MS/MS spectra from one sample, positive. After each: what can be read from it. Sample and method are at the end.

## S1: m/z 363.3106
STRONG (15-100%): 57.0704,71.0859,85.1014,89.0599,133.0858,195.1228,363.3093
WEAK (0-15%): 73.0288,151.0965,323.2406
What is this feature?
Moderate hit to 3,6,9,12-Tetraoxatetracosan-1-ol, CCCCCCCCCCCCOCCOCCOCCOCCO; C20H42O5 as [M+H]+. The formula is firmer than the structure. The spectrum does not place double bonds or branches. It comes off at 2204 s.
Peak formulas, by exact mass: 57.0704: C4H9+ | 71.0859: C5H11+ | 85.1014: C6H13+ | 151.0965: C6H15O4+ | 195.1228: C8H19O5+ | 363.3093: precursor

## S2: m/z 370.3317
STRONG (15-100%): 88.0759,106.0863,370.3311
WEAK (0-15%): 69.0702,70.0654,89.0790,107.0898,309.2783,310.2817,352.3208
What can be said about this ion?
C22H43NO3, [M+H]+: FA 18:1 amide of diethanolamine or an isomer (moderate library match). Double-bond position and branching are not determined. It comes off at 2205 s.
Peak formulas, by exact mass: 70.0654: C4H8N+ | 88.0759: C4H10NO+ | 106.0863: C4H12NO2+ | 309.2783: C20H37O2+ (loss of C2H7NO) | 352.3208: C22H42NO2+ (loss of H2O) | 370.3311: precursor

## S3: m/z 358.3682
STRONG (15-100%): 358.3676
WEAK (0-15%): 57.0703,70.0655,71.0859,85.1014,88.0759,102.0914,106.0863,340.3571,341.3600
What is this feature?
The ion is C22H48NO2+. Confidence 1.00. It comes off at 2205 s.
Peak formulas, by exact mass: 57.0703: C4H9+ | 71.0859: C5H11+ | 85.1014: C6H13+ | 340.3571: C22H46NO+ (loss of H2O) | 358.3676: precursor

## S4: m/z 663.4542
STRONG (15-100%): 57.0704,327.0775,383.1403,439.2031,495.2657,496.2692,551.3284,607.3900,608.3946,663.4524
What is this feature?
[M+H]+, C42H63O4P, CC(C)(C)c1ccc(OP(=O)(Oc2ccc(C(C)(C)C)cc2C(C)(C)C)Oc2ccc(C(C)(C)C)cc2C(C)(C)C)c(C(C)(C)C)c1, Tris(2,4-di-tert-butylphenyl)phosphate [level 2] No standard was run, so an isomer is possible. Compound class: Organic phosphoric acids and derivatives. It comes off at 2207 s.
Peak formulas, by exact mass: 327.0775: C18H16O4P+ | 383.1403: C22H24O4P+ | 439.2031: C26H32O4P+ | 495.2657: C30H40O4P+ | 551.3284: C34H48O4P+ | 607.3900: C38H56O4P+ (loss of C4H8) | 663.4524: precursor

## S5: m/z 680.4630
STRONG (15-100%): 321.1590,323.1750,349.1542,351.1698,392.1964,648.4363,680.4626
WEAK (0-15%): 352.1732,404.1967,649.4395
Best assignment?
Unknown. It comes off at 2207 s.

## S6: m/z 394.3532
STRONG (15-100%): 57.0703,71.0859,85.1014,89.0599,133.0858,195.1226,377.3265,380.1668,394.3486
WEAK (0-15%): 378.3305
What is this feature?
Likely formula C21H44O5 ([M+NH4]+, ion C21H48NO5+). Likely class: Organooxygen compounds. Confidence 0.96. It comes off at 2208 s.
Candidates for C21H44O5 [M+NH4]+, with the chance of each: 30% 2-[2-[2-(2-tridecoxyethoxy)ethoxy]ethoxy]ethanol, CCCCCCCCCCCCCOCCOCCOCCOCCO | 5% 2-[2-[2-[2-(11-methyldodecoxy)ethoxy]ethoxy]ethoxy]ethanol, CC(C)CCCCCCCCCCOCCOCCOCCOCCO | 65% other
Peak formulas, by exact mass: 57.0703: C4H9+ | 71.0859: C5H11+ | 85.1014: C6H13+ | 195.1226: C8H19O5+ | 377.3265: C21H45O5+ (loss of NH3) | 394.3486: precursor

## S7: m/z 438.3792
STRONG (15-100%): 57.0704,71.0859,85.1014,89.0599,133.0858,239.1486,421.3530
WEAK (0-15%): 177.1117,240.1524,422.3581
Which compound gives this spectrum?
Likely formula C23H48O6 ([M+NH4]+, ion C23H52NO6+). Likely class: Organooxygen compounds. Confidence 0.97. It comes off at 2209 s.
Candidates for C23H48O6 [M+NH4]+, with the chance of each: 30% 2-[2-[2-[2-(2-tridecoxyethoxy)ethoxy]ethoxy]ethoxy]ethanol, CCCCCCCCCCCCCOCCOCCOCCOCCOCCO | 70% other
Peak formulas, by exact mass: 57.0704: C4H9+ | 71.0859: C5H11+ | 85.1014: C6H13+ | 239.1486: C10H23O6+ | 421.3530: C23H49O6+ (loss of NH3)

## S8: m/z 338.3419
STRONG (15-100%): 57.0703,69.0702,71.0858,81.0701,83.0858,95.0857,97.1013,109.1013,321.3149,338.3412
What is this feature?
C22H43NO, seen as [M+H]+: FA 22:1 amide. It comes off at 2210 s.
Peak formulas, by exact mass: 57.0703: C4H9+ | 69.0702: C5H9+ | 71.0858: C5H11+ | 81.0701: C6H9+ | 83.0858: C6H11+ | 95.0857: C7H11+ | 97.1013: C7H13+ | 109.1013: C8H13+ | 321.3149: C22H41O+ (loss of NH3) | 338.3412: precursor

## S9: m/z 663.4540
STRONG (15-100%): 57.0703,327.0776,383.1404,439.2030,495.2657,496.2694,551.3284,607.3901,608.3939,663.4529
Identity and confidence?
Tris(2,4-di-tert-butylphenyl)phosphate, C42H63O4P, [M+H]+, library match (level 2). SMILES C(C)(C)(C)c1ccc(OP(=O)(Oc2ccc(C(C)(C)C)cc2C(C)(C)C)Oc2ccc(C(C)(C)C)cc2C(C)(C)C)c(C(C)(C)C)c1. It comes off at 2211 s.
Peak formulas, by exact mass: 327.0776: C18H16O4P+ | 383.1404: C22H24O4P+ | 439.2030: C26H32O4P+ | 495.2657: C30H40O4P+ | 551.3284: C34H48O4P+ | 607.3901: C38H56O4P+ (loss of C4H8) | 663.4529: precursor

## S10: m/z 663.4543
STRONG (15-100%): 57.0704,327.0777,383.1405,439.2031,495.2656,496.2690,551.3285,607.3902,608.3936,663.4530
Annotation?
C42H63O4P, seen as [M+H]+. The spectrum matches Tris(2,4-di-tert-butylphenyl)phosphate, CC(C)(C)c1ccc(OP(=O)(Oc2ccc(C(C)(C)C)cc2C(C)(C)C)Oc2ccc(C(C)(C)C)cc2C(C)(C)C)c(C(C)(C)C)c1 (MSI level 2). Compound class: Organic acids and derivatives / Organic phosphoric acids and derivatives. It comes off at 2215 s.
Peak formulas, by exact mass: 327.0777: C18H16O4P+ | 383.1405: C22H24O4P+ | 439.2031: C26H32O4P+ | 495.2656: C30H40O4P+ | 551.3285: C34H48O4P+ | 607.3902: C38H56O4P+ (loss of C4H8) | 663.4530: precursor

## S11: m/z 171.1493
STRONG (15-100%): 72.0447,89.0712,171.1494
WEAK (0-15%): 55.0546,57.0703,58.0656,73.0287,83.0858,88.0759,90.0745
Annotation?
Likely formula C9H18N2O ([M+H]+, ion C9H19N2O+). Confidence 0.88. It comes off at 2216 s.
Candidates for C9H18N2O [M+H]+, with the chance of each: 14% 3-Cyclohexyl-1,1-dimethylurea, CN(C)C(=O)NC1CCCCC1 | 86% other
Peak formulas, by exact mass: 55.0546: C4H7+ | 57.0703: C4H9+ | 72.0447: C3H6NO+ (loss of C6H13N) | 83.0858: C6H11+ (loss of C3H8N2O) | 88.0759: C4H10NO+ (loss of C5H9N) | 89.0712: C3H9N2O+ (loss of C6H10) | 171.1494: precursor

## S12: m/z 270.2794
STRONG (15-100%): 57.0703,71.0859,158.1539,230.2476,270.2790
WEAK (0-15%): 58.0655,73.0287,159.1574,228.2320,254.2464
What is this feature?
Likely formula C17H35NO ([M+H]+, ion C17H36NO+). Confidence 0.91. It comes off at 2218 s.
Candidates for C17H35NO [M+H]+, with the chance of each: 28% N,N-bis(2-ethylhexyl)formamide, CCCCC(CC)CN(C=O)CC(CC)CCCC | 6% N,N-dioctylformamide, CCCCCCCCN(C=O)CCCCCCCC | 4% N-octylnonanamide, CCCCCCCCNC(=O)CCCCCCCC | 62% other
Peak formulas, by exact mass: 57.0703: C4H9+ | 58.0655: C3H8N+ | 71.0859: C5H11+ | 158.1539: C9H20NO+ | 228.2320: C14H30NO+ (loss of C3H6) | 230.2476: C14H32NO+ (loss of C3H4) | 270.2790: precursor

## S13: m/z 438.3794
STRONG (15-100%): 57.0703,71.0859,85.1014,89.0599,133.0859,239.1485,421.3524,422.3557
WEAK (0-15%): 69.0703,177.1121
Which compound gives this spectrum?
Likely formula C23H48O6 ([M+NH4]+, ion C23H52NO6+). Likely class: Organooxygen compounds. Confidence 0.97. It comes off at 2219 s.
Candidates for C23H48O6 [M+NH4]+, with the chance of each: 30% 2-[2-[2-[2-(2-tridecoxyethoxy)ethoxy]ethoxy]ethoxy]ethanol, CCCCCCCCCCCCCOCCOCCOCCOCCOCCO | 70% other
Peak formulas, by exact mass: 57.0703: C4H9+ | 69.0703: C5H9+ | 71.0859: C5H11+ | 85.1014: C6H13+ | 239.1485: C10H23O6+ | 421.3524: C23H49O6+ (loss of NH3)

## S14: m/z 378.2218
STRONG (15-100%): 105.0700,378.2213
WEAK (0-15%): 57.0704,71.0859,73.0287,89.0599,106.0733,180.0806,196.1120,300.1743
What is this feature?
The ion is C28H28N+. Likely class: Benzene and substituted derivatives. Confidence 1.00. It comes off at 2219 s.
Peak formulas, by exact mass: 57.0704: C4H9+ | 71.0859: C5H11+ | 105.0700: C8H9+ | 180.0806: C13H10N+ | 196.1120: C14H14N+ | 300.1743: C22H22N+ (loss of C6H6) | 378.2213: precursor

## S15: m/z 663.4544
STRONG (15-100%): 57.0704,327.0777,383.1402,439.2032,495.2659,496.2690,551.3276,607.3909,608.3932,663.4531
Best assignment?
Tris(2,4-di-tert-butylphenyl)phosphate, C42H63O4P, [M+H]+, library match (level 2). SMILES CC(C)(C)c1ccc(OP(=O)(Oc2ccc(C(C)(C)C)cc2C(C)(C)C)Oc2ccc(C(C)(C)C)cc2C(C)(C)C)c(C(C)(C)C)c1. (Organic acids and derivatives > Organic phosphoric acids and derivatives). It comes off at 2220 s.
Peak formulas, by exact mass: 327.0777: C18H16O4P+ | 383.1402: C22H24O4P+ | 439.2032: C26H32O4P+ | 495.2659: C30H40O4P+ | 551.3276: C34H48O4P+ | 607.3909: C38H56O4P+ (loss of C4H8) | 663.4531: precursor

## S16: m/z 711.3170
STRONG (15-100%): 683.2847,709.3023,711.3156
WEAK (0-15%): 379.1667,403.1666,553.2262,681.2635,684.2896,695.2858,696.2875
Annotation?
No annotation. It comes off at 2220 s.

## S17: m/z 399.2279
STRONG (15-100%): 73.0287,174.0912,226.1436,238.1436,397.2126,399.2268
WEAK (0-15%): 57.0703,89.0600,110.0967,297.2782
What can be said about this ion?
[M+H]+ of C23H30N2O4: Mitragynine, CCC1CN2CCc3c([nH]c4cccc(OC)c34)C2CC1C(=COC)C(=O)OC, or an isomer much like it. Confidence 0.90. It comes off at 2220 s.
Candidates for C23H30N2O4 [M+H]+, with the chance of each: 12% Mitragynine, CCC1CN2CCc3c([nH]c4cccc(OC)c34)C2CC1C(=COC)C(=O)OC | 88% other
Peak formulas, by exact mass: 57.0703: C4H9+ | 73.0287: C3H5O2+ | 110.0967: C7H12N+ | 174.0912: C11H12NO+ | 226.1436: C12H20NO3+ | 238.1436: C13H20NO3+ | 399.2268: precursor

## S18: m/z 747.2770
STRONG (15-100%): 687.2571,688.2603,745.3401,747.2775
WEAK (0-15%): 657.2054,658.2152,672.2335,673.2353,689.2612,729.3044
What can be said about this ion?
No annotation. It comes off at 2221 s.

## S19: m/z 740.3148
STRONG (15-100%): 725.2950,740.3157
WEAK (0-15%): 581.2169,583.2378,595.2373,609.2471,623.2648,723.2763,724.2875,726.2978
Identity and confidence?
Unknown. It comes off at 2222 s.

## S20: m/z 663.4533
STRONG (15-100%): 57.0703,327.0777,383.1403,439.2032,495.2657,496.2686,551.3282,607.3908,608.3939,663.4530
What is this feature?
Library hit: Tris(2,4-di-tert-butylphenyl)phosphate; C42H63O4P; [M+H]+; CC(C)(C)c1ccc(OP(=O)(Oc2ccc(C(C)(C)C)cc2C(C)(C)C)Oc2ccc(C(C)(C)C)cc2C(C)(C)C)c(C(C)(C)C)c1. Regioisomers cannot be ruled out by MS2. It comes off at 2224 s.
Peak formulas, by exact mass: 327.0777: C18H16O4P+ | 383.1403: C22H24O4P+ | 439.2032: C26H32O4P+ | 495.2657: C30H40O4P+ | 551.3282: C34H48O4P+ | 607.3908: C38H56O4P+ (loss of C4H8) | 663.4530: precursor

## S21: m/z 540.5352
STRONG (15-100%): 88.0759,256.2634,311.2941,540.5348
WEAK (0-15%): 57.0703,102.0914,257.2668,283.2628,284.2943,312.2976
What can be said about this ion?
The ion is C34H70NO3+. Likely class: Fatty Acyls. Confidence 0.95. It comes off at 2227 s.
Peak formulas, by exact mass: 57.0703: C4H9+ | 88.0759: C4H10NO+ | 102.0914: C5H12NO+ | 256.2634: C16H34NO+ | 283.2628: C18H35O2+ | 284.2943: C18H38NO+ | 311.2941: C20H39O2+ | 540.5348: precursor

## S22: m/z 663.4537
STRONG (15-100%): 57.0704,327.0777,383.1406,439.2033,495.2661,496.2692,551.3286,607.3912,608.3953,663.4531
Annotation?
C42H63O4P, seen as [M+H]+. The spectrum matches Tris(2,4-di-tert-butylphenyl)phosphate, CC(C)(C)c1ccc(OP(=O)(Oc2ccc(C(C)(C)C)cc2C(C)(C)C)Oc2ccc(C(C)(C)C)cc2C(C)(C)C)c(C(C)(C)C)c1 (MSI level 2). Belongs to Organic acids and derivatives / Organic phosphoric acids and derivatives. It comes off at 2228 s.
Peak formulas, by exact mass: 327.0777: C18H16O4P+ | 383.1406: C22H24O4P+ | 439.2033: C26H32O4P+ | 495.2661: C30H40O4P+ | 551.3286: C34H48O4P+ | 607.3912: C38H56O4P+ (loss of C4H8) | 663.4531: precursor

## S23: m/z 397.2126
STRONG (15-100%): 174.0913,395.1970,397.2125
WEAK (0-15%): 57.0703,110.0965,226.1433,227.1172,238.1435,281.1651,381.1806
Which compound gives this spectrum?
Likely formula C23H28N2O4 ([M+H]+, ion C23H29N2O4+). Confidence 0.99. It comes off at 2229 s.
Candidates for C23H28N2O4 [M+H]+, with the chance of each: 30% Paynantheine, C=CC1CN2CCc3c([nH]c4cccc(OC)c34)C2CC1C(=COC)C(=O)OC | 70% other
Peak formulas, by exact mass: 57.0703: C4H9+ | 110.0965: C7H12N+ | 174.0913: C11H12NO+ | 226.1433: C12H20NO3+ | 227.1172: C14H15N2O+ | 238.1435: C13H20NO3+ | 281.1651: C18H21N2O+ | 381.1806: C22H25N2O4+ (loss of CH4) | 397.2125: precursor

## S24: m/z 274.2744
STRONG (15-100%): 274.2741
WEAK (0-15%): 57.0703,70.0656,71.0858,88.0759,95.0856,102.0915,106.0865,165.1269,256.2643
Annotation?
The ion is C16H36NO2+. Confidence 1.00. It comes off at 2230 s.
Peak formulas, by exact mass: 57.0703: C4H9+ | 71.0858: C5H11+ | 95.0856: C7H11+ | 256.2643: C16H34NO+ (loss of H2O) | 274.2741: precursor

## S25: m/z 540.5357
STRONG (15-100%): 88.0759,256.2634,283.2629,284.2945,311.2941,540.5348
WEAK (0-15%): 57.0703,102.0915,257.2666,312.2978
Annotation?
The ion is C34H70NO3+. Confidence 0.99. It comes off at 2230 s.
Peak formulas, by exact mass: 57.0703: C4H9+ | 88.0759: C4H10NO+ | 102.0915: C5H12NO+ | 256.2634: C16H34NO+ | 283.2629: C18H35O2+ | 284.2945: C18H38NO+ | 311.2941: C20H39O2+ | 540.5348: precursor

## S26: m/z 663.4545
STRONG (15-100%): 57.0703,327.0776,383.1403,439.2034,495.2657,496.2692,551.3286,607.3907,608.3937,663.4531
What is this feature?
[M+H]+, C42H63O4P, CC(C)(C)c1ccc(OP(=O)(Oc2ccc(C(C)(C)C)cc2C(C)(C)C)Oc2ccc(C(C)(C)C)cc2C(C)(C)C)c(C(C)(C)C)c1, Tris(2,4-di-tert-butylphenyl)phosphate [level 2] Isomers are not excluded. It comes off at 2231 s.
Peak formulas, by exact mass: 327.0776: C18H16O4P+ | 383.1403: C22H24O4P+ | 439.2034: C26H32O4P+ | 495.2657: C30H40O4P+ | 551.3286: C34H48O4P+ | 607.3907: C38H56O4P+ (loss of C4H8) | 663.4531: precursor

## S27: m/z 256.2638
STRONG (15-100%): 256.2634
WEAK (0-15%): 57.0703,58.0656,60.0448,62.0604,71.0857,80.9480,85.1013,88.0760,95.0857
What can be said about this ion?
The ion is C16H34NO+. Confidence 0.98. It comes off at 2232 s.
Peak formulas, by exact mass: 57.0703: C4H9+ | 58.0656: C3H8N+ | 60.0448: C2H6NO+ | 62.0604: C2H8NO+ | 71.0857: C5H11+ | 85.1013: C6H13+ | 88.0760: C4H10NO+ | 95.0857: C7H11+ | 256.2634: precursor

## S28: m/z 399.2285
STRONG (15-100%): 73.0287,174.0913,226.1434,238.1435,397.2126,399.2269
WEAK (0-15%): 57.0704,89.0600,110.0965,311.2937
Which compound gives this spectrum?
[M+H]+ of C23H30N2O4: Mitragynine, CCC1CN2CCc3c([nH]c4cccc(OC)c34)C2CC1C(=COC)C(=O)OC, or an isomer much like it. Confidence 0.90. It comes off at 2232 s.
Candidates for C23H30N2O4 [M+H]+, with the chance of each: 12% Mitragynine, CCC1CN2CCc3c([nH]c4cccc(OC)c34)C2CC1C(=COC)C(=O)OC | 88% other
Peak formulas, by exact mass: 57.0704: C4H9+ | 73.0287: C3H5O2+ | 110.0965: C7H12N+ | 174.0913: C11H12NO+ | 226.1434: C12H20NO3+ | 238.1435: C13H20NO3+ | 399.2269: precursor

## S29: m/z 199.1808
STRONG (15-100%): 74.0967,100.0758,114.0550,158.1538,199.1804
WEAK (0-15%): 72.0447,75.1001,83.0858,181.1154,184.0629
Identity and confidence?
Likely formula C11H22N2O ([M+H]+, ion C11H23N2O+). Likely class: Organic carbonic acids and derivatives. Confidence 0.92. It comes off at 2232 s.
Candidates for C11H22N2O [M+H]+, with the chance of each: 20% 3-cyclohexyl-1,1-diethylurea, CCN(CC)C(=O)NC1CCCCC1 | 80% other
Peak formulas, by exact mass: 72.0447: C3H6NO+ | 74.0967: C4H12N+ | 83.0858: C6H11+ | 100.0758: C5H10NO+ (loss of C6H13N) | 158.1538: C9H20NO+ (loss of C2H3N) | 199.1804: precursor

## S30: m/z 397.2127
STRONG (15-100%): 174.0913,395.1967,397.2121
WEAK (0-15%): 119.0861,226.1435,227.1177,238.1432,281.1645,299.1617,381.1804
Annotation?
Likely formula C23H28N2O4 ([M+H]+, ion C23H29N2O4+). Confidence 0.98. It comes off at 2233 s.
Candidates for C23H28N2O4 [M+H]+, with the chance of each: 30% Paynantheine, C=CC1CN2CCc3c([nH]c4cccc(OC)c34)C2CC1C(=COC)C(=O)OC | 70% other
Peak formulas, by exact mass: 119.0861: C9H11+ | 174.0913: C11H12NO+ | 226.1435: C12H20NO3+ | 227.1177: C14H15N2O+ | 238.1432: C13H20NO3+ | 281.1645: C18H21N2O+ | 381.1804: C22H25N2O4+ (loss of CH4) | 397.2121: precursor

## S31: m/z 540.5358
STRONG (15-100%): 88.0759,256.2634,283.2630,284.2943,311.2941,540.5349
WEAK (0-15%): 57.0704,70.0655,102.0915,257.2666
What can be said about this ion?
The ion is C34H70NO3+. Confidence 0.99. It comes off at 2234 s.
Peak formulas, by exact mass: 57.0704: C4H9+ | 70.0655: C4H8N+ | 88.0759: C4H10NO+ | 102.0915: C5H12NO+ | 256.2634: C16H34NO+ | 283.2630: C18H35O2+ | 284.2943: C18H38NO+ | 311.2941: C20H39O2+ | 540.5349: precursor

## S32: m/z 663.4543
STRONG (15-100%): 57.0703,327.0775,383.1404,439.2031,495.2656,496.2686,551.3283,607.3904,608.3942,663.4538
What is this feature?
C42H63O4P, seen as [M+H]+. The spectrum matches Tris(2,4-di-tert-butylphenyl)phosphate, CC(C)(C)c1ccc(OP(=O)(Oc2ccc(C(C)(C)C)cc2C(C)(C)C)Oc2ccc(C(C)(C)C)cc2C(C)(C)C)c(C(C)(C)C)c1 (MSI level 2). It comes off at 2235 s.
Peak formulas, by exact mass: 327.0775: C18H16O4P+ | 383.1404: C22H24O4P+ | 439.2031: C26H32O4P+ | 495.2656: C30H40O4P+ | 551.3283: C34H48O4P+ | 607.3904: C38H56O4P+ (loss of C4H8) | 663.4538: precursor

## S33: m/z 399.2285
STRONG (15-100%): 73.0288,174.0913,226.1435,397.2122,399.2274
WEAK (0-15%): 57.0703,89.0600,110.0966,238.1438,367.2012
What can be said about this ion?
[M+H]+ of C23H30N2O4: Mitragynine, CCC1CN2CCc3c([nH]c4cccc(OC)c34)C2CC1C(=COC)C(=O)OC, or an isomer much like it. Confidence 0.90. It comes off at 2236 s.
Candidates for C23H30N2O4 [M+H]+, with the chance of each: 12% Mitragynine, CCC1CN2CCc3c([nH]c4cccc(OC)c34)C2CC1C(=COC)C(=O)OC | 88% other
Peak formulas, by exact mass: 57.0703: C4H9+ | 73.0288: C3H5O2+ | 110.0966: C7H12N+ | 174.0913: C11H12NO+ | 226.1435: C12H20NO3+ | 238.1438: C13H20NO3+ | 367.2012: C22H27N2O3+ (loss of CH4O) | 399.2274: precursor

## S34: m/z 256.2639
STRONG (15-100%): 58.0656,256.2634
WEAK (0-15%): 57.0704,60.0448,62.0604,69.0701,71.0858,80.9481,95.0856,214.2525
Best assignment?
The ion is C16H34NO+. Confidence 0.98. It comes off at 2236 s.
Peak formulas, by exact mass: 57.0704: C4H9+ | 58.0656: C3H8N+ | 60.0448: C2H6NO+ | 62.0604: C2H8NO+ | 69.0701: C5H9+ | 71.0858: C5H11+ | 95.0856: C7H11+ | 214.2525: C14H32N+ (loss of C2H2O) | 256.2634: precursor

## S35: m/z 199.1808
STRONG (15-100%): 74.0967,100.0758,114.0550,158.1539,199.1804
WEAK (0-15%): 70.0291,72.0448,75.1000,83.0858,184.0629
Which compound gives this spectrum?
Likely formula C11H22N2O ([M+H]+, ion C11H23N2O+). Confidence 0.91. It comes off at 2237 s.
Candidates for C11H22N2O [M+H]+, with the chance of each: 20% 3-cyclohexyl-1,1-diethylurea, CCN(CC)C(=O)NC1CCCCC1 | 80% other
Peak formulas, by exact mass: 72.0448: C3H6NO+ | 74.0967: C4H12N+ | 83.0858: C6H11+ | 100.0758: C5H10NO+ (loss of C6H13N) | 158.1539: C9H20NO+ (loss of C2H3N) | 199.1804: precursor

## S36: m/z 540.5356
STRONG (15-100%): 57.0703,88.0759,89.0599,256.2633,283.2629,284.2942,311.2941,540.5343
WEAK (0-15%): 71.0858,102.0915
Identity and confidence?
The ion is C34H70NO3+. Confidence 0.99. It comes off at 2238 s.
Peak formulas, by exact mass: 57.0703: C4H9+ | 71.0858: C5H11+ | 88.0759: C4H10NO+ | 102.0915: C5H12NO+ | 256.2633: C16H34NO+ | 283.2629: C18H35O2+ | 284.2942: C18H38NO+ | 311.2941: C20H39O2+ | 540.5343: precursor

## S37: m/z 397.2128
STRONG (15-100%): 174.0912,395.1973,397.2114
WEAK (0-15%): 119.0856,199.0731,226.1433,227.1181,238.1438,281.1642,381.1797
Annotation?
Likely formula C23H28N2O4 ([M+H]+, ion C23H29N2O4+). Confidence 0.99. It comes off at 2238 s.
Candidates for C23H28N2O4 [M+H]+, with the chance of each: 30% Paynantheine, C=CC1CN2CCc3c([nH]c4cccc(OC)c34)C2CC1C(=COC)C(=O)OC | 70% other
Peak formulas, by exact mass: 119.0856: C9H11+ | 174.0912: C11H12NO+ | 226.1433: C12H20NO3+ | 227.1181: C14H15N2O+ | 238.1438: C13H20NO3+ | 281.1642: C18H21N2O+ | 381.1797: C22H25N2O4+ (loss of CH4) | 397.2114: precursor

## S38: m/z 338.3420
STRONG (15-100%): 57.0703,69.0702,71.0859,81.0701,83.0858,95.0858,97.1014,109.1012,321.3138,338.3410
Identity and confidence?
The ion is C22H44NO+. Confidence 1.00. It comes off at 2238 s.
Peak formulas, by exact mass: 57.0703: C4H9+ | 69.0702: C5H9+ | 71.0859: C5H11+ | 81.0701: C6H9+ | 83.0858: C6H11+ | 95.0858: C7H11+ | 97.1014: C7H13+ | 109.1012: C8H13+ | 321.3138: C22H41O+ (loss of NH3) | 338.3410: precursor

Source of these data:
Source: Mitragyna speciosa
Mass spectrometer: Q Exactive Plus
Material: leaf
Strain: red vein
Method: positive mode, Q Exactive Plus
Project: Mitragyna speciosa alkaloid fraction from MeOH crude extract
